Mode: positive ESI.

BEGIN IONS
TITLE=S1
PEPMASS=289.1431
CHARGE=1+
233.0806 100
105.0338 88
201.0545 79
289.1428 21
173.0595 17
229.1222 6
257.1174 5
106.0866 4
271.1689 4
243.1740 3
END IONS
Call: Composition C17H21O4+; not identified further. (p = 0.99). Retention 9.6 min.
Peaks: m/z 105.0338 C7H5O+; m/z 173.0595 C11H9O2+; m/z 201.0545 C12H9O3+ (C5H12O lost); m/z 229.1222 C15H17O2+ (C2H4O2 lost); m/z 233.0806 C13H13O4+ (C4H8 lost); m/z 257.1174 C16H17O3+ (CH4O lost); m/z 289.1428 precursor

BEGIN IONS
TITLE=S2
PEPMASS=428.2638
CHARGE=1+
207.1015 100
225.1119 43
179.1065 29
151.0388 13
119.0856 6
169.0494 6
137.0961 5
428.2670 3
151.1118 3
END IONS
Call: Likely formula C22H34O7 ([M+NH4]+, ion C22H38NO7+). (p = 0.95). Retention 10.2 min.
Peaks: m/z 119.0856 C9H11+; m/z 137.0961 C9H13O+; m/z 151.0388 C8H7O3+; m/z 169.0494 C8H9O4+; m/z 179.1065 C11H15O2+; m/z 207.1015 C12H15O3+; m/z 225.1119 C12H17O4+; m/z 428.2670 precursor

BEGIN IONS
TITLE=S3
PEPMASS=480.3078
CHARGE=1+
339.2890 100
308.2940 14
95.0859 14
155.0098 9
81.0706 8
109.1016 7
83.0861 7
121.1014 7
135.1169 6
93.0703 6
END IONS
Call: Level 3: LPE 18:1 | C23H46NO7P | [M+H]+. Retention 10.3 min.
Peaks: m/z 81.0706 C6H9+; m/z 83.0861 C6H11+; m/z 93.0703 C7H9+; m/z 95.0859 C7H11+; m/z 109.1016 C8H13+; m/z 121.1014 C9H13+; m/z 135.1169 C10H15+; m/z 155.0098 C3H8O5P+; m/z 339.2890 C21H39O3+

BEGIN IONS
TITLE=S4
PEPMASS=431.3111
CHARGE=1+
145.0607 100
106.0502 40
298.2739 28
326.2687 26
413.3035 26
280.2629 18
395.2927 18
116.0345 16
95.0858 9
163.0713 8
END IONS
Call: Likely formula C22H42N2O6 ([M+H]+, ion C22H43N2O6+). Class: Carboxylic acids and derivatives. (p = 0.98). Retention 10.2 min.
Peaks: m/z 95.0858 C7H11+; m/z 106.0502 C3H8NO3+; m/z 116.0345 C4H6NO3+; m/z 145.0607 C5H9N2O3+; m/z 163.0713 C5H11N2O4+; m/z 280.2629 C18H34NO+; m/z 298.2739 C18H36NO2+; m/z 326.2687 C19H36NO3+
Chance of each structure for C22H42N2O6 [M+H]+: N-3-hydroxy-13-methyl-hexadecanoyl glycyl-serine, CC(C)CCCCCCCCCCCC(O)CC(=O)NCC(=O)NC(CO)C(=O)O (0.30); CCCCCCCCCCCCCCC(O)CC(=O)NCC(=O)NC(CO)C(=O)O (in silico) (0.03); CCCC(C)CCCCCCCCCC(O)CC(=O)NCC(=O)NC(CO)C(=O)O (0.03); none of these (0.64)

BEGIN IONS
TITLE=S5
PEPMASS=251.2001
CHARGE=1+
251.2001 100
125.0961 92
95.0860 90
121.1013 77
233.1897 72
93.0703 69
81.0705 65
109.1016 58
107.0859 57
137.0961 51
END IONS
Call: Composition C16H27O2+; not identified further. (p = 1.00). Retention 10.1 min.
Peaks: m/z 81.0705 C6H9+; m/z 93.0703 C7H9+; m/z 95.0860 C7H11+; m/z 107.0859 C8H11+; m/z 109.1016 C8H13+; m/z 121.1013 C9H13+; m/z 125.0961 C8H13O+; m/z 137.0961 C9H13O+; m/z 233.1897 C16H25O+ (H2O lost); m/z 251.2001 precursor

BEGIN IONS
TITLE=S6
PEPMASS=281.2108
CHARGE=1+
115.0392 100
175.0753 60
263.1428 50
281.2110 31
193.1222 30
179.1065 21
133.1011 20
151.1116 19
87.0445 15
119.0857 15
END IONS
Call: Composition C17H29O3+; not identified further. (p = 0.96). Retention 10.2 min.
Peaks: m/z 87.0445 C4H7O2+; m/z 115.0392 C5H7O3+; m/z 119.0857 C9H11+; m/z 151.1116 C10H15O+; m/z 179.1065 C11H15O2+; m/z 193.1222 C12H17O2+ (C5H12O lost); m/z 281.2110 precursor

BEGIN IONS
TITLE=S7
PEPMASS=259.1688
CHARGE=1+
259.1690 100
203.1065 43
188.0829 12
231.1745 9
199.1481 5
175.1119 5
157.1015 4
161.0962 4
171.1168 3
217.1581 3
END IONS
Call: Composition C17H23O2+; not identified further. (p = 1.00). Retention 10.0 min.
Peaks: m/z 157.1015 C12H13+; m/z 161.0962 C11H13O+ (C6H10O lost); m/z 171.1168 C13H15+ (C4H8O2 lost); m/z 175.1119 C12H15O+ (C5H8O lost); m/z 188.0829 C12H12O2+•; m/z 199.1481 C15H19+ (C2H4O2 lost); m/z 203.1065 C13H15O2+ (C4H8 lost); m/z 217.1581 C15H21O+ (C2H2O lost); m/z 231.1745 C16H23O+ (CO lost); m/z 259.1690 precursor

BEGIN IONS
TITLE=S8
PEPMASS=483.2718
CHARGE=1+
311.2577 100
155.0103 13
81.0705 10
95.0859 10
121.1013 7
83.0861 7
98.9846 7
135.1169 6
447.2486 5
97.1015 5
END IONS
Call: Likely formula C22H43O9P ([M+H]+, ion C22H44O9P+). Class: Glycerophospholipids. (p = 0.99). Retention 9.9 min.
Peaks: m/z 81.0705 C6H9+; m/z 83.0861 C6H11+; m/z 95.0859 C7H11+; m/z 97.1015 C7H13+; m/z 98.9846 H4O4P+; m/z 121.1013 C9H13+; m/z 135.1169 C10H15+; m/z 155.0103 C3H8O5P+; m/z 311.2577 C19H35O3+

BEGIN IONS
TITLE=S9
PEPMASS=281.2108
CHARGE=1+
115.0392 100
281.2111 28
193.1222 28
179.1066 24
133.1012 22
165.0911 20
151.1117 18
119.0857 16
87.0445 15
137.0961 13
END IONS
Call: Composition C17H29O3+; not identified further. (p = 0.96). Retention 9.8 min.
Peaks: m/z 87.0445 C4H7O2+; m/z 115.0392 C5H7O3+; m/z 119.0857 C9H11+; m/z 137.0961 C9H13O+; m/z 151.1117 C10H15O+; m/z 165.0911 C10H13O2+; m/z 179.1066 C11H15O2+; m/z 193.1222 C12H17O2+ (C5H12O lost); m/z 281.2111 precursor

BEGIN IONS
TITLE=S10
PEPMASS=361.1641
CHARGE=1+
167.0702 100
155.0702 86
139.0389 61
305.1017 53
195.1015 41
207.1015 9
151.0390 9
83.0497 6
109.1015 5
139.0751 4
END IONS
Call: Level 3: related to the [M+H]+ ion of Arzanol, CCc1oc(=O)c(Cc2c(O)c(CC=C(C)C)c(O)c(C(C)=O)c2O)c(O)c1C, with -C2H2O (-42.0106 Da). Ion C20H25O6+, neutral C20H24O6. The scaffold is a hypothesis. Retention 9.7 min.
Peaks: m/z 139.0389 C7H7O3+; m/z 151.0390 C8H7O3+; m/z 155.0702 C8H11O3+; m/z 167.0702 C9H11O3+; m/z 195.1015 C11H15O3+; m/z 207.1015 C12H15O3+; m/z 305.1017 C16H17O6+ (C4H8 lost)

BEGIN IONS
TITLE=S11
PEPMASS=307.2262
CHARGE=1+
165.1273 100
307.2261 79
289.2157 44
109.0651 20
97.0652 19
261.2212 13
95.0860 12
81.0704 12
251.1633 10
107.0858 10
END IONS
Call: Composition C19H31O3+; not identified further. (p = 1.00). Retention 10.1 min.
Peaks: m/z 81.0704 C6H9+; m/z 95.0860 C7H11+; m/z 97.0652 C6H9O+; m/z 107.0858 C8H11+; m/z 109.0651 C7H9O+; m/z 165.1273 C11H17O+; m/z 261.2212 C18H29O+ (CH2O2 lost); m/z 289.2157 C19H29O2+ (H2O lost); m/z 307.2261 precursor

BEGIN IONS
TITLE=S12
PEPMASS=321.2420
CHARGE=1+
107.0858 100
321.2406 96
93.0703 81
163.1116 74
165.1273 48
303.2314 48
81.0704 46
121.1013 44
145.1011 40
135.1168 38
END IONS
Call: No annotation. Retention 10.0 min.

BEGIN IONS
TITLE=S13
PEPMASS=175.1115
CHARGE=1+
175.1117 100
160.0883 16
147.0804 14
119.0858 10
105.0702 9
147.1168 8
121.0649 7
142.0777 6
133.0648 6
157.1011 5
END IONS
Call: Composition C12H15O+; not identified further. (p = 1.00). Retention 10.3 min.
Peaks: m/z 105.0702 C8H9+ (C4H6O lost); m/z 119.0858 C9H11+ (C3H4O lost); m/z 121.0649 C8H9O+ (C4H6 lost); m/z 133.0648 C9H9O+ (C3H6 lost); m/z 142.0777 C11H10+•; m/z 147.0804 C10H11O+ (C2H4 lost); m/z 147.1168 C11H15+ (CO lost); m/z 157.1011 C12H13+ (H2O lost); m/z 160.0883 C11H12O+•; m/z 175.1117 precursor

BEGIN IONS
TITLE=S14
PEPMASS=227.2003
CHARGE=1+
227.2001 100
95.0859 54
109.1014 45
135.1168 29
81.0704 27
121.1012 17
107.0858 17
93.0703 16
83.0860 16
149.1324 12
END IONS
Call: Likely formula C14H26O2 ([M+H]+, ion C14H27O2+). (p = 0.96). Retention 9.9 min.
Peaks: m/z 81.0704 C6H9+; m/z 83.0860 C6H11+; m/z 93.0703 C7H9+; m/z 95.0859 C7H11+; m/z 107.0858 C8H11+; m/z 109.1014 C8H13+; m/z 121.1012 C9H13+; m/z 149.1324 C11H17+ (C3H10O2 lost); m/z 227.2001 precursor

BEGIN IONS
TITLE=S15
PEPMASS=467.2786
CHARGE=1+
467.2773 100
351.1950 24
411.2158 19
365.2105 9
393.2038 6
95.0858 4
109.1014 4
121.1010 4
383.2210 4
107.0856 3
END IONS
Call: Composition C29H39O5+; not identified further. (p = 0.90). Retention 10.2 min.
Peaks: m/z 95.0858 C7H11+; m/z 107.0856 C8H11+; m/z 109.1014 C8H13+; m/z 121.1010 C9H13+; m/z 351.1950 C23H27O3+; m/z 467.2773 precursor

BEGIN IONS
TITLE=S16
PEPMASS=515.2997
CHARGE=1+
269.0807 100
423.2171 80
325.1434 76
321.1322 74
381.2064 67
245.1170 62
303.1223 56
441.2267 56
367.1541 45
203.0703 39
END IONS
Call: Tentative composition C30H43O7+. (p = 0.74). Retention 10.2 min.
Peaks: m/z 203.0703 C12H11O3+; m/z 245.1170 C15H17O3+; m/z 269.0807 C16H13O4+; m/z 303.1223 C17H19O5+; m/z 325.1434 C20H21O4+; m/z 381.2064 C24H29O4+; m/z 441.2267 C26H33O6+ (C4H10O lost)

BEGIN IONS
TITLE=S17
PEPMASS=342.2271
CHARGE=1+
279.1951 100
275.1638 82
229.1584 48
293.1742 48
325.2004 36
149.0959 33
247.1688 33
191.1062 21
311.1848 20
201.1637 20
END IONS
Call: Composition C18H32NO5+; not identified further. (p = 1.00). Retention 9.9 min.
Peaks: m/z 149.0959 C10H13O+; m/z 201.1637 C15H21+; m/z 229.1584 C16H21O+; m/z 247.1688 C16H23O2+ (C2H9NO3 lost); m/z 275.1638 C17H23O3+ (CH9NO2 lost); m/z 279.1951 C17H27O3+ (CH5NO2 lost); m/z 293.1742 C17H25O4+ (CH7NO lost); m/z 311.1848 C17H27O5+ (CH5N lost); m/z 325.2004 C18H29O5+ (NH3 lost)

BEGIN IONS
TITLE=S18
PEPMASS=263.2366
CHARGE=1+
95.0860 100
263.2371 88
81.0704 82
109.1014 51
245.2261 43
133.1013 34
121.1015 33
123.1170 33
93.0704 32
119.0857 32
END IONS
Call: Composition C18H31O+; not identified further. (p = 1.00). Retention 10.1 min.
Peaks: m/z 81.0704 C6H9+; m/z 93.0704 C7H9+; m/z 95.0860 C7H11+; m/z 109.1014 C8H13+; m/z 119.0857 C9H11+; m/z 121.1015 C9H13+; m/z 123.1170 C9H15+; m/z 245.2261 C18H29+ (H2O lost); m/z 263.2371 precursor

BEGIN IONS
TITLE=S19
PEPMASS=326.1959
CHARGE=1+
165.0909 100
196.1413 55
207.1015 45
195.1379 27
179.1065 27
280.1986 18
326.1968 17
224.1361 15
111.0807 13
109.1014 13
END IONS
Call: Composition C17H28NO5+; not identified further. (p = 0.92). Retention 9.7 min.
Peaks: m/z 109.1014 C8H13+; m/z 111.0807 C7H11O+; m/z 165.0909 C10H13O2+; m/z 179.1065 C11H15O2+; m/z 195.1379 C12H19O2+; m/z 207.1015 C12H15O3+; m/z 326.1968 precursor

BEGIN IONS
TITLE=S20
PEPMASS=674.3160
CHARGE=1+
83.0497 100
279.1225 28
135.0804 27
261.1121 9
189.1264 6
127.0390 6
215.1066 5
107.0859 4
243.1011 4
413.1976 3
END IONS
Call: Likely formula C35H44O12 ([M+NH4]+, ion C35H48NO12+). Class: Prenol lipids. (p = 0.97). Retention 10.0 min.
Peaks: m/z 83.0497 C5H7O+; m/z 107.0859 C8H11+; m/z 127.0390 C6H7O3+; m/z 215.1066 C14H15O2+; m/z 261.1121 C15H17O4+; m/z 279.1225 C15H19O5+

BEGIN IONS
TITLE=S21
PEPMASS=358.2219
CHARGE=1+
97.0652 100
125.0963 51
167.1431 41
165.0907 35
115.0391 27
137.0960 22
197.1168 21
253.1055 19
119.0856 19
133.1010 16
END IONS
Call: Likely formula C18H28O6 ([M+NH4]+, ion C18H32NO6+). (p = 0.93). Retention 9.9 min.
Peaks: m/z 97.0652 C6H9O+; m/z 115.0391 C5H7O3+; m/z 119.0856 C9H11+; m/z 125.0963 C8H13O+; m/z 137.0960 C9H13O+; m/z 165.0907 C10H13O2+; m/z 167.1431 C11H19O+; m/z 197.1168 C11H17O3+

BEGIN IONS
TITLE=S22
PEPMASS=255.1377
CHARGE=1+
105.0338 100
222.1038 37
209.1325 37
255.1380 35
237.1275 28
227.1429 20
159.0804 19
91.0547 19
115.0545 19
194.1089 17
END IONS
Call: Composition C17H19O2+; not identified further. (p = 1.00). Retention 9.8 min.
Peaks: m/z 91.0547 C7H7+; m/z 105.0338 C7H5O+; m/z 115.0545 C9H7+; m/z 159.0804 C11H11O+ (C6H8O lost); m/z 194.1089 C15H14+•; m/z 209.1325 C16H17+ (CH2O2 lost); m/z 222.1038 C16H14O+•; m/z 227.1429 C16H19O+ (CO lost); m/z 237.1275 C17H17O+ (H2O lost); m/z 255.1380 precursor

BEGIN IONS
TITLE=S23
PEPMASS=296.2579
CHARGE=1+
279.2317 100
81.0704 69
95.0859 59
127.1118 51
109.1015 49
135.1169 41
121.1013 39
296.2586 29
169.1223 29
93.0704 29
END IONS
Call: Composition C18H34NO2+; not identified further. Class: Fatty Acyls. (p = 1.00). Retention 10.2 min.
Peaks: m/z 81.0704 C6H9+; m/z 93.0704 C7H9+; m/z 95.0859 C7H11+; m/z 109.1015 C8H13+; m/z 121.1013 C9H13+; m/z 127.1118 C8H15O+; m/z 135.1169 C10H15+; m/z 169.1223 C10H17O2+; m/z 279.2317 C18H31O2+ (NH3 lost); m/z 296.2586 precursor

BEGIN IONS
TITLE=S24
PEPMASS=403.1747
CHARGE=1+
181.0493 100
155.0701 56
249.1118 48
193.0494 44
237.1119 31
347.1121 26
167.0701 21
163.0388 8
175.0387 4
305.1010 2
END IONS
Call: Level 3: C22H26O7 | [M+H]+ | Arzanol or isomer | CCc1oc(=O)c(Cc2c(O)c(CC=C(C)C)c(O)c(C(C)=O)c2O)c(O)c1C. Belongs to Organic oxygen compounds > Organooxygen compounds. Retention 10.2 min.
Peaks: m/z 155.0701 C8H11O3+; m/z 167.0701 C9H11O3+; m/z 181.0493 C9H9O4+; m/z 193.0494 C10H9O4+; m/z 237.1119 C13H17O4+; m/z 249.1118 C14H17O4+; m/z 347.1121 C18H19O7+ (C4H8 lost)

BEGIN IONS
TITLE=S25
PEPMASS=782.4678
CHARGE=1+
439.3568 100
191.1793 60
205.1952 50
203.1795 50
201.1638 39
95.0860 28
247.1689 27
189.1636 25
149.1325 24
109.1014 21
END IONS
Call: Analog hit: Zingibroside R1 | CC1(C)CCC2(C(=O)O)CCC3(C)C(=CCC4C5(C)CCC(OC6OC(C(=O)O)C(O)C(O)C6OC6OC(CO)C(O)C(O)C6O)C(C)(C)C5CCC43C)C2C1 | [M+NH4]+ | delta -30.0106 | -CH2O. Ion C41H68NO13+, neutral C41H64O13. The scaffold is a hypothesis. Retention 9.7 min.
Peaks: m/z 95.0860 C7H11+; m/z 109.1014 C8H13+; m/z 149.1325 C11H17+; m/z 189.1636 C14H21+; m/z 191.1793 C14H23+; m/z 201.1638 C15H21+; m/z 203.1795 C15H23+; m/z 205.1952 C15H25+; m/z 247.1689 C16H23O2+; m/z 439.3568 C30H47O2+

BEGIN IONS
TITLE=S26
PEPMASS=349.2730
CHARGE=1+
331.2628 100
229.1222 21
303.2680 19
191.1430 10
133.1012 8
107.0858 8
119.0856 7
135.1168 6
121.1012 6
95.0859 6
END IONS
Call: Composition C22H37O3+; not identified further. (p = 1.00). Retention 10.1 min.
Peaks: m/z 95.0859 C7H11+; m/z 107.0858 C8H11+; m/z 119.0856 C9H11+; m/z 121.1012 C9H13+; m/z 135.1168 C10H15+; m/z 191.1430 C13H19O+; m/z 303.2680 C21H35O+ (CH2O2 lost); m/z 331.2628 C22H35O2+ (H2O lost)
Chance of each structure for C22H36O3 [M+H]+: CC=Cc1oc(CCCCCCCCCCCCC(=O)O)c(C)c1C (in silico) (0.06); CCCC=Cc1oc(CCCCCCCCCCC(=O)O)c(C)c1C (0.06); none of these (0.88)

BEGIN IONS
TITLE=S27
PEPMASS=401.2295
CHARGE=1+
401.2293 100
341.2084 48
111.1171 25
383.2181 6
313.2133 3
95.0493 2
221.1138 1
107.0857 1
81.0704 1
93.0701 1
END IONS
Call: Likely formula C22H34O5 ([M+Na]+, ion C22H34NaO5+). (p = 0.98). Retention 10.1 min.
Peaks: m/z 111.1171 C8H15+; m/z 341.2084 C20H30NaO3+ (C2H4O2 lost); m/z 401.2293 precursor

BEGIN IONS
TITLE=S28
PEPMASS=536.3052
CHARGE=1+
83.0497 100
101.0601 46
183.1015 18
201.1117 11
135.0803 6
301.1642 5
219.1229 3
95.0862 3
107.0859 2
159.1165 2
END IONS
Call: Likely formula C25H42O11 ([M+NH4]+, ion C25H46NO11+). (p = 0.93). Retention 9.6 min.
Peaks: m/z 83.0497 C5H7O+; m/z 101.0601 C5H9O2+; m/z 183.1015 C10H15O3+; m/z 201.1117 C10H17O4+; m/z 301.1642 C15H25O6+

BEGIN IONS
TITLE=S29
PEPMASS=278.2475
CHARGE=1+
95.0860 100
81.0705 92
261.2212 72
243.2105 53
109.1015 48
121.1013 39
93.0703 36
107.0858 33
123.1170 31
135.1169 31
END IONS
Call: Composition C18H32NO+; not identified further. (p = 0.96). Retention 9.8 min.
Peaks: m/z 81.0705 C6H9+; m/z 93.0703 C7H9+; m/z 95.0860 C7H11+; m/z 107.0858 C8H11+; m/z 109.1015 C8H13+; m/z 121.1013 C9H13+; m/z 123.1170 C9H15+; m/z 135.1169 C10H15+; m/z 243.2105 C18H27+ (H2O + NH3 lost); m/z 261.2212 C18H29O+ (NH3 lost)

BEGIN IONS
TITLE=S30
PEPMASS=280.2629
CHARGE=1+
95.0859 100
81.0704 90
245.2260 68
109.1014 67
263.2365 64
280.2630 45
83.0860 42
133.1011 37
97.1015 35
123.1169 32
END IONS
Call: Composition C18H34NO+; not identified further. Class: Fatty Acyls. (p = 0.99). Retention 10.1 min.
Peaks: m/z 81.0704 C6H9+; m/z 83.0860 C6H11+; m/z 95.0859 C7H11+; m/z 97.1015 C7H13+; m/z 109.1014 C8H13+; m/z 123.1169 C9H15+; m/z 245.2260 C18H29+ (H2O + NH3 lost); m/z 263.2365 C18H31O+ (NH3 lost); m/z 280.2630 precursor

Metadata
Source given for the study: environmental samples
Mass spectrometer: Q Exactive
Preparation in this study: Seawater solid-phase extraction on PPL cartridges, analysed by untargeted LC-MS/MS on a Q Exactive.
Material: coastal sea water DOM
Extract: PPL solid-phase extraction
Study: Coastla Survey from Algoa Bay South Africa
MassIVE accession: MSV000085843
